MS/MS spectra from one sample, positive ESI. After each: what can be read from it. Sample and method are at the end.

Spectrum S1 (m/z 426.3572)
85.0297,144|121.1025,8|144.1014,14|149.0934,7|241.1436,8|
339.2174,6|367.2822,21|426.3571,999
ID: [M+H]+ of CAR 18:1, C25H47NO4 (rule-based lipid annotation). The chain is known only by its carbons and double bonds. Retention 501 s.
Fragment ions: 144.1014 C7H14NO2+; 241.1436 C13H21O4+; 426.3571 C25H48NO4+ (precursor)

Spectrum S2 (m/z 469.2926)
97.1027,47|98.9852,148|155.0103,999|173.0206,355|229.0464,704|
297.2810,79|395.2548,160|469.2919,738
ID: Lipid LPG O-16:1 (C22H45O8P, [M+H]+); chains and positions are not fixed. Confidence 0.94. Retention 498 s.
Fragment ions: 98.9852 H4O4P+; 155.0103 C3H8O5P+; 173.0206 C3H10O6P+; 229.0464 C6H14O7P+; 395.2548 C19H40O6P+ (C3H6O2 lost); 469.2919 C22H46O8P+ (precursor)

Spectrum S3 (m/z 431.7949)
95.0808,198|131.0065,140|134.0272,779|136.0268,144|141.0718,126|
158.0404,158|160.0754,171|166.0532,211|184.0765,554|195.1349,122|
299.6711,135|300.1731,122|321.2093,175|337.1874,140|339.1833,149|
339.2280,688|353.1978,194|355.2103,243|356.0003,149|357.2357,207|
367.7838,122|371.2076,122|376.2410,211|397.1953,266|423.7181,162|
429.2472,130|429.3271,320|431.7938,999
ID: Unassigned. Retention 516 s.

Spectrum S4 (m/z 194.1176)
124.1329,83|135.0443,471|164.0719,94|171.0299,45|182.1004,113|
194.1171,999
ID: Composition C11H16NO2+; not identified further. Confidence 0.91. Retention 519 s.
Fragment ions: 135.0443 C8H7O2+ (C3H9N lost); 194.1171 C11H16NO2+ (precursor)

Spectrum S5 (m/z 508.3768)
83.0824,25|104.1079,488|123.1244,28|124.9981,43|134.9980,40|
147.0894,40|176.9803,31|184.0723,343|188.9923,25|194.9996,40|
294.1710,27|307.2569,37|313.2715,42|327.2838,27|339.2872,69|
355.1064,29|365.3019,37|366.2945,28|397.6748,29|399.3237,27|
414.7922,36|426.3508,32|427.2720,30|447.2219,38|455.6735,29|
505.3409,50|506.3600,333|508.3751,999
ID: Composition C26H55NO6P+; not identified further. Class: Glycerophospholipids. Confidence 0.93. Retention 489 s.
Fragment ions: 104.1079 C5H14NO+; 184.0723 C5H15NO4P+; 508.3751 C26H55NO6P+ (precursor)

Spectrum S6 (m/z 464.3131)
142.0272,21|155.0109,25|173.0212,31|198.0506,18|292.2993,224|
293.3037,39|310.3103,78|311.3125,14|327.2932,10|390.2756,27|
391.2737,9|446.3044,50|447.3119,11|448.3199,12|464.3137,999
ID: Ion C23H47NO6P+, likely [M+H]+ of C23H46NO6P; structure open. Class: Glycerophospholipids. Confidence 0.97. Retention 484 s.
Possible structures for C23H46NO6P [M+H]+ (probability): CCCCCC=CCC=CCCCCCCCCNCCOP(=O)(O)OCC(O)CO (in silico), p=0.14; other, p=0.86
Fragment ions: 142.0272 C2H9NO4P+; 155.0109 C3H8O5P+; 173.0212 C3H10O6P+; 292.2993 C20H38N+; 310.3103 C20H40NO+; 390.2756 C20H41NO4P+ (C3H6O2 lost); 446.3044 C23H45NO5P+ (H2O lost); 464.3137 C23H47NO6P+ (precursor)

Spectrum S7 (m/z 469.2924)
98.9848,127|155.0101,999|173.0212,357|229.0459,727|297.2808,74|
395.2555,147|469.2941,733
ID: Lipid LPG O-16:1 (C22H45O8P, [M+H]+); chains and positions are not fixed. Confidence 0.94. Retention 495 s.
Fragment ions: 98.9848 H4O4P+; 155.0101 C3H8O5P+; 173.0212 C3H10O6P+; 395.2555 C19H40O6P+ (C3H6O2 lost); 469.2941 C22H46O8P+ (precursor)

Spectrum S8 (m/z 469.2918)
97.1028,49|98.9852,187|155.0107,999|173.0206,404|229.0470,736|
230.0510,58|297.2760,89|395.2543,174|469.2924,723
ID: Lipid LPG O-16:1 (C22H45O8P, [M+H]+); chains and positions are not fixed. Confidence 0.94. Retention 496 s.
Fragment ions: 155.0107 C3H8O5P+; 173.0206 C3H10O6P+; 229.0470 C6H14O7P+; 395.2543 C19H40O6P+ (C3H6O2 lost); 469.2924 C22H46O8P+ (precursor)

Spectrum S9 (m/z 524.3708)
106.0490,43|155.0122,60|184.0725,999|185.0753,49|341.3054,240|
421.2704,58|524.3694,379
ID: Composition C26H55NO7P+; not identified further. Class: Glycerophospholipids. Confidence 1.00. Retention 503 s.
Fragment ions: 106.0490 C3H8NO3+; 184.0725 C5H15NO4P+; 341.3054 C21H41O3+; 421.2704 C21H42O6P+; 524.3694 C26H55NO7P+ (precursor)

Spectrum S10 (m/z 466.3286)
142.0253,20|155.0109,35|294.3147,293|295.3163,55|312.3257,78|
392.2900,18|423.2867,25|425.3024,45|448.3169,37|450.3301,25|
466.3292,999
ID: Ion C23H49NO6P+, likely [M+H]+ of C23H48NO6P; structure open. Class: Glycerophospholipids. Confidence 0.96. Retention 522 s.
Possible structures for C23H48NO6P [M+H]+ (probability): CCCCCCCCC=CCCCCCCCCNCCOP(=O)(O)OCC(O)CO (in silico), p=0.09; other, p=0.91
Fragment ions: 155.0109 C3H8O5P+; 294.3147 C20H40N+; 312.3257 C20H42NO+; 423.2867 C21H44O6P+ (C2H5N lost); 425.3024 C21H46O6P+ (C2H3N lost); 448.3169 C23H47NO5P+ (H2O lost); 466.3292 C23H49NO6P+ (precursor)

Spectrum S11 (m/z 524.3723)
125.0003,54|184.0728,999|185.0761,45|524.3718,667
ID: Composition C26H55NO7P+; not identified further. Class: Glycerophospholipids. Confidence 1.00. Retention 502 s.
Fragment ions: 125.0003 C2H6O4P+; 184.0728 C5H15NO4P+; 524.3718 C26H55NO7P+ (precursor)

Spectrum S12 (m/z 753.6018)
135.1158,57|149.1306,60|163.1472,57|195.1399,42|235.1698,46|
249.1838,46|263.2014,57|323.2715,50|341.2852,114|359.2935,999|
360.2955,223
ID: Composition C48H81O6+; not identified further. Class: Steroids and steroid derivatives. Confidence 1.00. Retention 492 s.
Fragment ions: 135.1158 C10H15+; 163.1472 C12H19+; 235.1698 C15H23O2+; 263.2014 C17H27O2+; 341.2852 C24H37O+; 359.2935 C24H39O2+

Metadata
Source: Mus musculus
Mass spectrometer: maXis
Study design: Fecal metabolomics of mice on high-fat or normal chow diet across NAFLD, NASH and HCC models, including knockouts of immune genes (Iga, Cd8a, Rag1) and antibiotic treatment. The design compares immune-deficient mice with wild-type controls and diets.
Run details: material: feces; method: reverse phase C18, ESI positive, maXis Impact HD; time: 6 months; strain: C57Bl/6; genotype: Iga knockout; extract: ethanol-water (9:1); antibiotics: none; health: T1d, NASH driven HCC, no IgA; treatment: high-fat diet
Study: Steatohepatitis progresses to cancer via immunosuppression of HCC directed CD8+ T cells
